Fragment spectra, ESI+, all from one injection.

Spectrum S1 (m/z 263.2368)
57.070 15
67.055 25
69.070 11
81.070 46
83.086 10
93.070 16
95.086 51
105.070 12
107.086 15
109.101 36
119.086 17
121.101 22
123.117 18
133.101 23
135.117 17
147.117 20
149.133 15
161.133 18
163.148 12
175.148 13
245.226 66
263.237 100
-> The ion is C18H31O+. Class: Fatty Acyls. Estimated probability 1.00. Elutes at 4.9 min.
Fragment ions: 263.237 C18H31O+ precursor; 245.226 C18H29+; 175.148 C13H19+; 163.148 C12H19+; 161.133 C12H17+; 149.133 C11H17+; 147.117 C11H15+; 135.117 C10H15+; 133.101 C10H13+; 123.117 C9H15+; 121.101 C9H13+; 119.086 C9H11+; 109.101 C8H13+; 107.086 C8H11+; 105.070 C8H9+; 95.086 C7H11+; 93.070 C7H9+; 83.086 C6H11+; 81.070 C6H9+; 69.070 C5H9+; 67.055 C5H7+; 57.070 C4H9+

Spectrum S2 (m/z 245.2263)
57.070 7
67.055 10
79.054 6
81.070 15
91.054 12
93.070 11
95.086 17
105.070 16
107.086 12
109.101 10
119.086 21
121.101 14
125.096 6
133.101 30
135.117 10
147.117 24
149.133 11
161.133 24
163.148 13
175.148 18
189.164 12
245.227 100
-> The ion is C18H29+. Estimated probability 1.00. Elutes at 4.9 min.
Fragment ions: 245.227 C18H29+ precursor; 189.164 C14H21+; 175.148 C13H19+; 163.148 C12H19+; 161.133 C12H17+; 149.133 C11H17+; 147.117 C11H15+; 135.117 C10H15+; 133.101 C10H13+; 121.101 C9H13+; 119.086 C9H11+; 109.101 C8H13+; 107.086 C8H11+; 105.070 C8H9+; 95.086 C7H11+; 93.070 C7H9+; 91.054 C7H7+; 81.070 C6H9+; 79.054 C6H7+; 67.055 C5H7+; 57.070 C4H9+

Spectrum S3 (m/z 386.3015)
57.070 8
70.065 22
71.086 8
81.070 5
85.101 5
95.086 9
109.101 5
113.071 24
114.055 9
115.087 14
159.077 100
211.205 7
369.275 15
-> [M+H]+, C20H39N3O4, CCCCCCCCCCCCCC(=O)NC(CCCNC(N)=O)C(=O)O, Citrulline-C14:0 [level 2] Chain isomers are possible. Elutes at 5.0 min.
Fragment ions: 159.077 C6H11N2O3+; 115.087 C5H11N2O+; 114.055 C5H8NO2+; 113.071 C5H9N2O+; 109.101 C8H13+; 95.086 C7H11+; 85.101 C6H13+; 81.070 C6H9+; 71.086 C5H11+; 70.065 C4H8N+; 57.070 C4H9+

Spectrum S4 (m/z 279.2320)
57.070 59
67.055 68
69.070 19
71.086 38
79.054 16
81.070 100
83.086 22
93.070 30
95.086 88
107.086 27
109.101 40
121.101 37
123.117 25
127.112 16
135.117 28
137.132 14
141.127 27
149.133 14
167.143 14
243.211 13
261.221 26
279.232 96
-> The ion is C18H31O2+. Estimated probability 1.00. Elutes at 5.1 min.
Fragment ions: 279.232 C18H31O2+ precursor; 261.221 C18H29O+; 243.211 C18H27+; 167.143 C11H19O+; 149.133 C11H17+; 141.127 C9H17O+; 137.132 C10H17+; 135.117 C10H15+; 127.112 C8H15O+; 123.117 C9H15+; 121.101 C9H13+; 109.101 C8H13+; 107.086 C8H11+; 95.086 C7H11+; 93.070 C7H9+; 83.086 C6H11+; 81.070 C6H9+; 79.054 C6H7+; 71.086 C5H11+; 69.070 C5H9+; 67.055 C5H7+; 57.070 C4H9+

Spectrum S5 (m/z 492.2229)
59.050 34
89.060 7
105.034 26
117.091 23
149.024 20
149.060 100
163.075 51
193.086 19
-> Ion C25H34NO9+, likely [M+NH4]+ of C25H30O9; structure open. Class: Benzene and substituted derivatives. Estimated probability 0.99. Elutes at 4.6 min.
Fragment ions: 193.086 C11H13O3+; 163.075 C10H11O2+; 149.060 C9H9O2+; 149.024 C8H5O3+; 117.091 C6H13O2+; 105.034 C7H5O+; 89.060 C4H9O2+; 59.050 C3H7O+

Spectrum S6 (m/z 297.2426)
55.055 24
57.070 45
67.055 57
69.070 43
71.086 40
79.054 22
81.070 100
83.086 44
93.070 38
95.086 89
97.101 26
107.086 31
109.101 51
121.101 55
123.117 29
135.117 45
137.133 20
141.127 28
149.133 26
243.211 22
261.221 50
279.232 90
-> The ion is C18H33O3+. Estimated probability 1.00. Elutes at 5.1 min.
Fragment ions: 279.232 C18H31O2+; 261.221 C18H29O+; 243.211 C18H27+; 149.133 C11H17+; 141.127 C9H17O+; 137.133 C10H17+; 135.117 C10H15+; 123.117 C9H15+; 121.101 C9H13+; 109.101 C8H13+; 107.086 C8H11+; 97.101 C7H13+; 95.086 C7H11+; 93.070 C7H9+; 83.086 C6H11+; 81.070 C6H9+; 79.054 C6H7+; 71.086 C5H11+; 69.070 C5H9+; 67.055 C5H7+; 57.070 C4H9+; 55.055 C4H7+

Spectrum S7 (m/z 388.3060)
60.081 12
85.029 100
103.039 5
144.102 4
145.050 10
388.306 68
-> acylcarnitine; CAR 14:0;O; C21H41NO5; [M+H]+. Elutes at 4.6 min.
Fragment ions: 388.306 C21H42NO5+ precursor; 145.050 C6H9O4+; 144.102 C7H14NO2+; 103.039 C4H7O3+; 85.029 C4H5O2+; 60.081 C3H10N+

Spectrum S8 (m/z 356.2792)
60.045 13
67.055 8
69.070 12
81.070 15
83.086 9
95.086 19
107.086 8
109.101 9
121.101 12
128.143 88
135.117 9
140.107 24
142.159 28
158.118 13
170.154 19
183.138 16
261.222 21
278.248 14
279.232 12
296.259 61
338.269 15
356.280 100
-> Ion C20H38NO4+, likely [M+H]+ of C20H37NO4; structure open. Estimated probability 0.83. Elutes at 5.0 min.
Fragment ions: 356.280 C20H38NO4+ precursor; 338.269 C20H36NO3+; 296.259 C18H34NO2+; 279.232 C18H31O2+; 278.248 C18H32NO+; 261.222 C18H29O+; 183.138 C11H19O2+; 170.154 C10H20NO+; 158.118 C8H16NO2+; 142.159 C9H20N+; 140.107 C8H14NO+; 135.117 C10H15+; 128.143 C8H18N+; 121.101 C9H13+; 109.101 C8H13+; 107.086 C8H11+; 95.086 C7H11+; 83.086 C6H11+; 81.070 C6H9+; 69.070 C5H9+; 67.055 C5H7+; 60.045 C2H6NO+

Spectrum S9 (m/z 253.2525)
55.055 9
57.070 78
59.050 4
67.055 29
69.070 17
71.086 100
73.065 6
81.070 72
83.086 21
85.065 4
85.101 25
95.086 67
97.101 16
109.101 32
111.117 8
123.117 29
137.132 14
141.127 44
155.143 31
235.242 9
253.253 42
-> The ion is C17H33O+. Class: Fatty Acyls. Estimated probability 1.00. Elutes at 5.0 min.
Fragment ions: 253.253 C17H33O+ precursor; 235.242 C17H31+; 155.143 C10H19O+; 141.127 C9H17O+; 137.132 C10H17+; 123.117 C9H15+; 111.117 C8H15+; 109.101 C8H13+; 97.101 C7H13+; 95.086 C7H11+; 85.101 C6H13+; 85.065 C5H9O+; 83.086 C6H11+; 81.070 C6H9+; 73.065 C4H9O+; 71.086 C5H11+; 69.070 C5H9+; 67.055 C5H7+; 59.050 C3H7O+; 57.070 C4H9+; 55.055 C4H7+

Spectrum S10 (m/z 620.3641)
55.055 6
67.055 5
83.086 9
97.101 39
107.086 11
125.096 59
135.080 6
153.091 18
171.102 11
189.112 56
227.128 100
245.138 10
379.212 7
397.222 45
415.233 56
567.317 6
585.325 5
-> Best ion formula, uncertain: C30H54NO12+. Elutes at 4.7 min.
Fragment ions: 585.325 C30H49O11+; 567.317 C30H47O10+; 415.233 C21H35O8+; 397.222 C21H33O7+; 245.138 C12H21O5+; 227.128 C12H19O4+; 189.112 C9H17O4+; 171.102 C9H15O3+; 153.091 C9H13O2+; 135.080 C9H11O+; 125.096 C8H13O+; 107.086 C8H11+; 97.101 C7H13+; 83.086 C6H11+; 67.055 C5H7+; 55.055 C4H7+

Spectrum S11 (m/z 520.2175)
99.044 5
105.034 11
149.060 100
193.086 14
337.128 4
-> Ion C26H34NO10+, likely [M+NH4]+ of C26H30O10; structure open. Class: Benzene and substituted derivatives. Estimated probability 0.97. Elutes at 5.0 min.
Fragment ions: 337.128 C17H21O7+; 193.086 C11H13O3+; 149.060 C9H9O2+; 105.034 C7H5O+; 99.044 C5H7O2+
Chance of each structure for C26H30O10 [M+NH4]+: O=C(CCC(=O)OCCOCCOC(=O)c1ccccc1)OCCOCCOC(=O)c1ccccc1 (in silico) (0.23); none of these (0.77)

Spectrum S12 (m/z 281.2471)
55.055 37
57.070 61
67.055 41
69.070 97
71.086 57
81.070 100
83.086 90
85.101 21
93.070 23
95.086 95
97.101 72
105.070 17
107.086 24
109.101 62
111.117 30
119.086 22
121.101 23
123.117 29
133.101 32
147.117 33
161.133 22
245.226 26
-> The ion is C18H33O2+. Class: Fatty Acyls. Estimated probability 1.00. Elutes at 4.9 min.
Fragment ions: 245.226 C18H29+; 147.117 C11H15+; 133.101 C10H13+; 123.117 C9H15+; 121.101 C9H13+; 119.086 C9H11+; 111.117 C8H15+; 109.101 C8H13+; 107.086 C8H11+; 105.070 C8H9+; 97.101 C7H13+; 95.086 C7H11+; 93.070 C7H9+; 85.101 C6H13+; 83.086 C6H11+; 81.070 C6H9+; 71.086 C5H11+; 69.070 C5H9+; 67.055 C5H7+; 57.070 C4H9+; 55.055 C4H7+

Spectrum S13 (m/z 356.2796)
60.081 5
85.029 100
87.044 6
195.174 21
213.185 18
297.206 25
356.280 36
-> Fragments are those of a acylcarnitine. Mass fits CAR 13:1, C20H37NO4, as [M+H]+. Elutes at 4.7 min.
Fragment ions: 356.280 C20H38NO4+ precursor; 297.206 C17H29O4+; 213.185 C13H25O2+; 195.174 C13H23O+; 87.044 C4H7O2+; 85.029 C4H5O2+; 60.081 C3H10N+

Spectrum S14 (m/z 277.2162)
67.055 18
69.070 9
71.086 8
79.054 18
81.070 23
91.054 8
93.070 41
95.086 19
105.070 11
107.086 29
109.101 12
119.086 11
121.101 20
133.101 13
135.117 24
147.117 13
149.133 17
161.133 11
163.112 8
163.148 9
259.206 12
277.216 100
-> The ion is C18H29O2+. Estimated probability 1.00. Elutes at 4.8 min.
Fragment ions: 277.216 C18H29O2+ precursor; 259.206 C18H27O+; 163.148 C12H19+; 163.112 C11H15O+; 161.133 C12H17+; 149.133 C11H17+; 147.117 C11H15+; 135.117 C10H15+; 133.101 C10H13+; 121.101 C9H13+; 119.086 C9H11+; 109.101 C8H13+; 107.086 C8H11+; 105.070 C8H9+; 95.086 C7H11+; 93.070 C7H9+; 91.054 C7H7+; 81.070 C6H9+; 79.054 C6H7+; 71.086 C5H11+; 69.070 C5H9+; 67.055 C5H7+

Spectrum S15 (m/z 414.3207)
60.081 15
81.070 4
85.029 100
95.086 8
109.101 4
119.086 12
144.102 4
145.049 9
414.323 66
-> [M+H]+ of CAR 16:1;O, C23H43NO5 (rule-based lipid annotation). Elutes at 4.8 min.
Fragment ions: 414.323 C23H44NO5+ precursor; 145.049 C6H9O4+; 144.102 C7H14NO2+; 119.086 C9H11+; 109.101 C8H13+; 95.086 C7H11+; 85.029 C4H5O2+; 81.070 C6H9+; 60.081 C3H10N+

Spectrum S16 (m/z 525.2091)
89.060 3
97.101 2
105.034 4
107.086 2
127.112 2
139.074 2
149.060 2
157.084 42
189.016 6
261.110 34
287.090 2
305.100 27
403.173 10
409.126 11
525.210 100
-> Ion C27H34NaO9+, likely [M+Na]+ of C27H34O9; structure open. Class: Benzene and substituted derivatives. Estimated probability 0.99. Elutes at 5.0 min.
Fragment ions: 525.210 C27H34NaO9+ precursor; 409.126 C21H22NaO7+; 403.173 C20H28NaO7+; 305.100 C14H18NaO6+; 287.090 C14H16NaO5+; 261.110 C13H18NaO4+; 189.016 C8H6NaO4+; 157.084 C6H14NaO3+; 149.060 C9H9O2+; 139.074 C6H12NaO2+; 127.112 C8H15O+; 107.086 C8H11+; 105.034 C7H5O+; 97.101 C7H13+; 89.060 C4H9O2+

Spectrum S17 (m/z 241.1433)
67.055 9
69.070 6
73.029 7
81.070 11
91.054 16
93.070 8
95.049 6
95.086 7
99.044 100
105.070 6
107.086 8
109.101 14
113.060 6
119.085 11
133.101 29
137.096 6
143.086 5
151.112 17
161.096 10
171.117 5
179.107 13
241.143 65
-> The ion is C13H21O4+. Estimated probability 0.95. Elutes at 4.7 min.
Fragment ions: 241.143 C13H21O4+ precursor; 179.107 C11H15O2+; 161.096 C11H13O+; 151.112 C10H15O+; 143.086 C11H11+; 137.096 C9H13O+; 133.101 C10H13+; 119.085 C9H11+; 113.060 C6H9O2+; 109.101 C8H13+; 107.086 C8H11+; 105.070 C8H9+; 99.044 C5H7O2+; 95.086 C7H11+; 95.049 C6H7O+; 93.070 C7H9+; 91.054 C7H7+; 81.070 C6H9+; 73.029 C3H5O2+; 69.070 C5H9+; 67.055 C5H7+
Chance of each structure for C13H20O4 [M+H]+: O=C1CCCC=CCCCCC(=O)OCCO1 (in silico) (0.07); 5,8-dioxaspiro[2.12]pentadecane-4,9-dione, O=C1CCCCCCC2(CC2)C(=O)OCCO1 (0.03); none of these (0.90)

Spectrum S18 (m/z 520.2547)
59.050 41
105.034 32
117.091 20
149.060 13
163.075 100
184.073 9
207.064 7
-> Ion C27H38NO9+, likely [M+NH4]+ of C27H34O9; structure open. Class: Benzene and substituted derivatives. Estimated probability 0.94. Elutes at 5.1 min.
Fragment ions: 207.064 C11H11O4+; 163.075 C10H11O2+; 149.060 C9H9O2+; 117.091 C6H13O2+; 105.034 C7H5O+; 59.050 C3H7O+

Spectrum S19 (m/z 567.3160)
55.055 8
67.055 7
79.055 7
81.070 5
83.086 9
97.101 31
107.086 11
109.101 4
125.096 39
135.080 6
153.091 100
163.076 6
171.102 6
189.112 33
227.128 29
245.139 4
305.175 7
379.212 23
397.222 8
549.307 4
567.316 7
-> Best ion formula, uncertain: C30H47O10+. Another ion of the same compound would help confirm this. Estimated probability 0.85. Elutes at 4.7 min.
Fragment ions: 567.316 C30H47O10+ precursor; 549.307 C30H45O9+; 397.222 C21H33O7+; 379.212 C21H31O6+; 305.175 C18H25O4+; 245.139 C12H21O5+; 227.128 C12H19O4+; 189.112 C9H17O4+; 171.102 C9H15O3+; 163.076 C10H11O2+; 153.091 C9H13O2+; 135.080 C9H11O+; 125.096 C8H13O+; 109.101 C8H13+; 107.086 C8H11+; 97.101 C7H13+; 83.086 C6H11+; 81.070 C6H9+; 79.055 C6H7+; 67.055 C5H7+; 55.055 C4H7+

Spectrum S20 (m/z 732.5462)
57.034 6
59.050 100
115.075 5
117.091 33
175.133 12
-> PPG (12), CC(O)COC(C)COC(C)COC(C)COC(C)COC(C)COC(C)COC(C)COC(C)COC(C)COC(C)COC(C)CO; C36H74O13, [M+NH4]+. No standard was run. Class: Organooxygen compounds. Estimated probability 0.95. Elutes at 5.0 min.
Fragment ions: 175.133 C9H19O3+; 117.091 C6H13O2+; 115.075 C6H11O2+; 59.050 C3H7O+; 57.034 C3H5O+
Chance of each structure for C36H74O13 [M+NH4]+: PPG (12), CC(O)COC(C)COC(C)COC(C)COC(C)COC(C)COC(C)COC(C)COC(C)COC(C)COC(C)COC(C)CO (0.95); none of these (0.05)

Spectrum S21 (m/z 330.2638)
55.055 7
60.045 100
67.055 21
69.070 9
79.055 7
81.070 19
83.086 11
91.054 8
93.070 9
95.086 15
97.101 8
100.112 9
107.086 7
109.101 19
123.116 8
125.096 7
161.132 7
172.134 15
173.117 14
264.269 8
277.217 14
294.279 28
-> The ion is C18H36NO4+. Estimated probability 1.00. Elutes at 4.8 min.
Fragment ions: 277.217 C18H29O2+; 173.117 C9H17O3+; 172.134 C9H18NO2+; 161.132 C12H17+; 125.096 C8H13O+; 123.116 C9H15+; 109.101 C8H13+; 107.086 C8H11+; 100.112 C6H14N+; 97.101 C7H13+; 95.086 C7H11+; 93.070 C7H9+; 91.054 C7H7+; 83.086 C6H11+; 81.070 C6H9+; 79.055 C6H7+; 69.070 C5H9+; 67.055 C5H7+; 60.045 C2H6NO+; 55.055 C4H7+

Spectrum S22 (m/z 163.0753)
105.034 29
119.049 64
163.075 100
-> The ion is C10H11O2+. Estimated probability 1.00. Elutes at 5.1 min.
Fragment ions: 163.075 C10H11O2+ precursor; 119.049 C8H7O+; 105.034 C7H5O+

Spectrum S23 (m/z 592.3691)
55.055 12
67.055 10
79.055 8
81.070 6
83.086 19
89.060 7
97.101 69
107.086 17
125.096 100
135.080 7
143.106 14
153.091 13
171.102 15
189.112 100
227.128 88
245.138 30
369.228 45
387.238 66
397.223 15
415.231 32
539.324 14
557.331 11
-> Ion C29H54NO11+, likely [M+NH4]+ of C29H50O11; structure open. Estimated probability 1.00. Elutes at 4.6 min.
Fragment ions: 557.331 C29H49O10+; 387.238 C20H35O7+; 369.228 C20H33O6+; 245.138 C12H21O5+; 227.128 C12H19O4+; 189.112 C9H17O4+; 171.102 C9H15O3+; 153.091 C9H13O2+; 143.106 C8H15O2+; 135.080 C9H11O+; 125.096 C8H13O+; 107.086 C8H11+; 97.101 C7H13+; 89.060 C4H9O2+; 83.086 C6H11+; 81.070 C6H9+; 79.055 C6H7+; 67.055 C5H7+; 55.055 C4H7+

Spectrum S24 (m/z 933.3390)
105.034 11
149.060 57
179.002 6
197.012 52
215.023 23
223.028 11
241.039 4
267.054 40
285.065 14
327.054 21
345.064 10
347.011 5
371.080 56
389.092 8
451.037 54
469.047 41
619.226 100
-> Unassigned. Elutes at 4.9 min.

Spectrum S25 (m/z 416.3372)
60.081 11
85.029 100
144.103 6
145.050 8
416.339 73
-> Level 3: CAR 16:0;O | C23H45NO5 | [M+H]+. Elutes at 5.1 min.
Fragment ions: 416.339 C23H46NO5+ precursor; 145.050 C6H9O4+; 144.103 C7H14NO2+; 85.029 C4H5O2+; 60.081 C3H10N+

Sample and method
Source: Homo sapiens
Mass spectrometer: Q Exactive
Sample: time: day 15; method: C18 reverse phase, positive ESI, Q Exactive; treatment: bacteriophage therapy with antibiotics; material: skin swab; clinical group: Staphylococcus aureus device infection; extract: ethanol-water (1:1)
Project: Bacteriophage
